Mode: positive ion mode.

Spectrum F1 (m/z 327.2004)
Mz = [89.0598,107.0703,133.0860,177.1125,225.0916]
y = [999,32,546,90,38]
assignment = ["C4H9O2+ from *CCOCCO","","C6H13O3+ from *CCOCCOCCO","C8H17O4+ from *CCOCCOCCOCCO",""]
-> C14H30O8, seen as [M+H]+; assigned to heptaethylene glycol, OCCOCCOCCOCCOCCOCCOCCO. Likely class: Organooxygen compounds. Observed at 2.4 min.
Possible structures for C14H30O8 [M+H]+ (probability): heptaethylene glycol, OCCOCCOCCOCCOCCOCCOCCO (98%) | something else (2%)

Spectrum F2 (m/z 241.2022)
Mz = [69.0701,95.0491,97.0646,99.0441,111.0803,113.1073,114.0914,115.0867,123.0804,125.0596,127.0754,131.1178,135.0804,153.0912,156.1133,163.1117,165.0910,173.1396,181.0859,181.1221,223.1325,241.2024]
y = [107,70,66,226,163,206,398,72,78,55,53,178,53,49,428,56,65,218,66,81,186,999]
assignment = ["C5H9+","C6H7O+","C6H9O+","","C7H11O+","C6H13N2+","C6H12NO+","C5H11N2O+","C8H11O+","","","C6H15N2O+","","","C7H14N3O+","","","C7H17N4O+","","C9H15N3O+•","","precursor"]
-> Likely formula C12H24N4O ([M+H]+, ion C12H25N4O+). Likely class: Carboxylic acids and derivatives. Observed at 2.2 min.
Possible structures for C12H24N4O [M+H]+ (probability): CC(=O)NCCCCNC(N)=NCC=C(C)C (44%) | CC(=O)NCCCCN(CC=C(C)C)C(=N)N (15%) | something else (41%)

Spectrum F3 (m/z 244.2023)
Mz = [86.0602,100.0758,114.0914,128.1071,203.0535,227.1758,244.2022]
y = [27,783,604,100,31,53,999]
assignment = ["","C5H10NO+","C6H12NO+","C7H14NO+","","C12H23N2O2+","precursor"]
-> Composition C12H26N3O2+; not identified further. Likely class: Carboxylic acids and derivatives. Observed at 0.4 min.

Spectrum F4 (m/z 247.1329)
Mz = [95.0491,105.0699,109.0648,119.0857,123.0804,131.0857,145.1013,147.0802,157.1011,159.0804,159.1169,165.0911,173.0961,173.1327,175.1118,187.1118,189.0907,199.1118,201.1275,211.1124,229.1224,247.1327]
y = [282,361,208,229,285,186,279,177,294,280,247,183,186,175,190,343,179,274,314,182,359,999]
assignment = ["C6H7O+","C8H9+","C7H9O+","C9H11+","C8H11O+","C10H11+","C11H13+","C10H11O+","C12H13+","C11H11O+","C12H15+","C10H13O2+","C12H13O+","C13H17+","C12H15O+","C13H15O+","C12H13O2+","C14H15O+","C14H17O+","C15H15O+","C15H17O2+","precursor"]
-> Composition C15H19O3+; not identified further. Likely class: Prenol lipids. Observed at 2.3 min.

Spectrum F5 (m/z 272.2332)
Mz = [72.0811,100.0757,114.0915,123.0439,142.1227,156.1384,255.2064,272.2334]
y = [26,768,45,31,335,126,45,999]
assignment = ["","C5H10NO+","C6H12NO+","C7H7O2+","C8H16NO+","C9H18NO+","C14H27N2O2+","precursor"]
-> Likely formula C14H29N3O2 ([M+H]+, ion C14H30N3O2+). Observed at 1.2 min.
Possible structures for C14H29N3O2 [M+H]+ (probability): CCCCC(=O)NCCCCNCCCNC(C)=O (in silico) (16%) | CCCCC(=O)NCCCNCCCCNC(C)=O (in silico) (5%) | something else (79%)

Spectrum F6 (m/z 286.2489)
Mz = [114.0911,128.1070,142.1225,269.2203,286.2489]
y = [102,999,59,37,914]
assignment = ["C6H12NO+","C7H14NO+","C8H16NO+","","precursor"]
-> Ion formula probably C15H32N3O2+. Observed at 1.9 min.
Possible structures for C15H31N3O2 [M+H]+ (probability): CCCC(=O)NCCCCNCCCNC(=O)CCC (in silico) (11%) | CC(C)C(=O)NCCCCNCCCNC(=O)C(C)C (in silico) (4%) | something else (85%)

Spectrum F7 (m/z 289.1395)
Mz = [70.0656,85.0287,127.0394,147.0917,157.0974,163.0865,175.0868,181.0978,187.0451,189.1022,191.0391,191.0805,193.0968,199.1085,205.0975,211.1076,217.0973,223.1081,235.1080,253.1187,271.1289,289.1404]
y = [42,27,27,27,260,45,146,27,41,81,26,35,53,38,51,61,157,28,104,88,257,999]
assignment = ["C4H8N+","C4H5O2+","C6H7O3+","C9H11N2+","C7H13N2O2+","C9H11N2O+","C10H11N2O+","C9H13N2O2+","","C11H13N2O+","","","C10H13N2O2+","C9H15N2O3+","C11H13N2O2+","C10H15N2O3+","C12H13N2O2+","C11H15N2O3+","C12H15N2O3+","C12H17N2O4+","C12H19N2O5+","precursor"]
-> Likely formula C12H20N2O6 ([M+H]+, ion C12H21N2O6+). Likely class: Diazines. Observed at 0.4 min.

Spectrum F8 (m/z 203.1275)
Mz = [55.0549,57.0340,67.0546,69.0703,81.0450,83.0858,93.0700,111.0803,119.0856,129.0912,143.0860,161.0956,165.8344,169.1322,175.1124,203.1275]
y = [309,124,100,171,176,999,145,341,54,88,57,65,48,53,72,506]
assignment = ["C4H7+","C3H5O+","C5H7+","C5H9+","","C6H11+","C7H9+","C7H11O+","C9H11+","C7H13O2+","","","","","","precursor"]
-> Composition C10H19O4+; not identified further. Observed at 2.0 min.
Possible structures (probability): O=C(CCCCCCO)OCC(O)CO as [M+H-H2O]+ (in silico) (11%) | 2,3-dihydroxypropyl hept-4-enoate, CCC=CCCC(=O)OCC(O)CO as [M+H]+ (4%) | something else (85%)

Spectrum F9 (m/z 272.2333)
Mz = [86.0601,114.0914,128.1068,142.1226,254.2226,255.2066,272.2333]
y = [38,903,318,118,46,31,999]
assignment = ["C4H8NO+","C6H12NO+","C7H14NO+","C8H16NO+","C14H28N3O+","","precursor"]
-> Likely formula C14H29N3O2 ([M+H]+, ion C14H30N3O2+). Observed at 0.7 min.

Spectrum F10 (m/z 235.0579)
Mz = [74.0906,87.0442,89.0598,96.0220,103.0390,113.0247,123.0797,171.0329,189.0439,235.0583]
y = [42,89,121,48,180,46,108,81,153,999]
assignment = ["","C4H7O2+","C4H9O2+","","C4H7O3+","","C8H11O+","","","precursor"]
-> Composition C10H12NaO5+; not identified further. This ion alone may not settle the call. Observed at 0.6 min.

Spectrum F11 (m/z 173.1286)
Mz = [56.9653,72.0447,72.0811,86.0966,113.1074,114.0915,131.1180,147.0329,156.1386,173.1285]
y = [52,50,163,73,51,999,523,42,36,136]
assignment = ["","C3H6NO+","C4H10N+","C5H12N+","C6H13N2+","C6H12NO+ from *CCCCNC(C)=O","C6H15N2O+","","","precursor"]
-> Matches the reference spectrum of N-(4-acetamidobutyl)acetamide. Formula C8H16N2O2, ion [M+H]+, structure CC(=O)NCCCCNC(C)=O. Class: Organic acids and derivatives / Carboxylic acids and derivatives. Observed at 0.4 min.

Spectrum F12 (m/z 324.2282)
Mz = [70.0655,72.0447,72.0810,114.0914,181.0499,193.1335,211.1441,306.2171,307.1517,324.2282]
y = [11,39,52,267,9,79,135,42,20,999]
assignment = ["","C3H6NO+","C4H10N+","C6H12NO+","","C11H17N2O+","C11H19N2O2+","C17H28N3O2+","","precursor"]
-> Ion formula probably C17H30N3O3+. Observed at 2.4 min.

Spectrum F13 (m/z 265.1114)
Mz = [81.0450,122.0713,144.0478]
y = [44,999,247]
assignment = ["C4H5N2+","C6H8N3+","C6H10NOS+"]
-> Composition C12H17N4OS+; not identified further. Likely class: Diazines. Observed at 1.0 min.

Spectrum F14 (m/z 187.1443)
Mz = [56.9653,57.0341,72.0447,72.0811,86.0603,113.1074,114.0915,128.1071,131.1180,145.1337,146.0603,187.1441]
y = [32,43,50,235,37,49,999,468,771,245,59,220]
assignment = ["","C3H5O+","C3H6NO+","C4H10N+","","C6H13N2+","C6H12NO+","C7H14NO+","C6H15N2O+","C7H17N2O+","","precursor"]
-> Likely formula C9H18N2O2 ([M+H]+, ion C9H19N2O2+). Likely class: Carboxylic acids and derivatives. Observed at 0.6 min.
Possible structures for C9H18N2O2 [M+H]+ (probability): N-(4-acetamidobutyl)propanamide, CCC(=O)NCCCCNC(C)=O (in silico) (23%) | something else (77%)

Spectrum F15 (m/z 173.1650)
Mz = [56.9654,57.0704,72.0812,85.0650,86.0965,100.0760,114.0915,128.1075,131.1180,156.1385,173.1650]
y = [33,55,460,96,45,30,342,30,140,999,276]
assignment = ["","C4H9+","C4H10N+","C5H9O+","C5H12N+","","C6H12NO+","","C6H15N2O+","C9H18NO+","precursor"]
-> Likely formula C9H20N2O ([M+H]+, ion C9H21N2O+). Likely class: Carboximidic acids and derivatives. Observed at 0.6 min.

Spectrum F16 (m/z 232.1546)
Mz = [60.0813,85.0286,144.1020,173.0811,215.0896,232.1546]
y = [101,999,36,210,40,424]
assignment = ["C3H10N+","C4H5O2+","C7H14NO2+","C8H13O4+","","precursor"]
-> C11H22NO4, seen as [M]+: CAR 4:0. Class: acylcarnitine. Observed at 0.6 min.

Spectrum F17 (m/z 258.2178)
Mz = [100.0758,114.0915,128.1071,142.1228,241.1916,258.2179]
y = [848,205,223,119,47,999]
assignment = ["C5H10NO+","C6H12NO+","C7H14NO+","C8H16NO+","C13H25N2O2+","precursor"]
-> Likely formula C13H27N3O2 ([M+H]+, ion C13H28N3O2+). Observed at 0.5 min.
Possible structures for C13H27N3O2 [M+H]+ (probability): CCCC(=O)NCCCCNCCCNC(C)=O (in silico) (12%) | CCCC(=O)NCCCNCCCCNC(C)=O (in silico) (7%) | something else (81%)

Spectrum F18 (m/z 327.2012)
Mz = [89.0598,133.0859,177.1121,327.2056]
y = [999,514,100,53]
assignment = ["C4H9O2+","C6H13O3+","C8H17O4+",""]
-> Composition C14H31O8+; not identified further. Likely class: Organooxygen compounds. Observed at 2.1 min.

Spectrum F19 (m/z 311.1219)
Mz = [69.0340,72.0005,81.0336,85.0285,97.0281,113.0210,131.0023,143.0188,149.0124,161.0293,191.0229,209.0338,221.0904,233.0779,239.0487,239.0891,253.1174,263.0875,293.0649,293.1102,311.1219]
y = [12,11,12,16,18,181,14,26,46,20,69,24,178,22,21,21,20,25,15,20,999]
assignment = ["C4H5O+","","C5H5O+","C4H5O2+","C5H5O2+","C3H6NaO3+","","","","","","","C9H14N2NaO3+","","","C10H16NaO5+","","","","C12H18N2NaO5+","precursor"]
-> Likely formula C12H20N2O6 ([M+Na]+, ion C12H20N2NaO6+). Likely class: Diazines. This ion alone may not settle the call. Observed at 0.4 min.

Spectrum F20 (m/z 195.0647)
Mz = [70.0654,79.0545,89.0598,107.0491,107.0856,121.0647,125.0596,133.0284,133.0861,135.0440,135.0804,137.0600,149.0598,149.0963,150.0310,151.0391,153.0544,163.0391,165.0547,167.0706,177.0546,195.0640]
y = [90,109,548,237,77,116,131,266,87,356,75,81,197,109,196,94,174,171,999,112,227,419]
assignment = ["","C6H7+","","C7H7O+","C8H11+","C8H9O+","C7H9O2+","C8H5O2+","","C8H7O2+","","C8H9O2+","C9H9O2+","","C8H6O3+•","C8H7O3+","C8H9O3+","C9H7O3+","C9H9O3+","C9H11O3+","C10H9O3+","precursor"]
-> Composition C10H11O4+; not identified further. Observed at 0.8 min.

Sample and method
Source: Homo sapiens
MS platform: Q Exactive
Study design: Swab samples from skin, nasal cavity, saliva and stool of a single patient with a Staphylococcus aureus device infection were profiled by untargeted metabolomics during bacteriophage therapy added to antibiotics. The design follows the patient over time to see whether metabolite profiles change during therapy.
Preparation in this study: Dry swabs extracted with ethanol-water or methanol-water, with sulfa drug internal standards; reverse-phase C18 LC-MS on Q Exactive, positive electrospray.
This injection: treatment: bacteriophage therapy with antibiotics; clinical group: Staphylococcus aureus device infection; time: day 2; material: feces swab; method: C18 reverse phase, positive ESI, Q Exactive; extract: ethanol-water (9:1)
Data set: Bacteriophage
Accession: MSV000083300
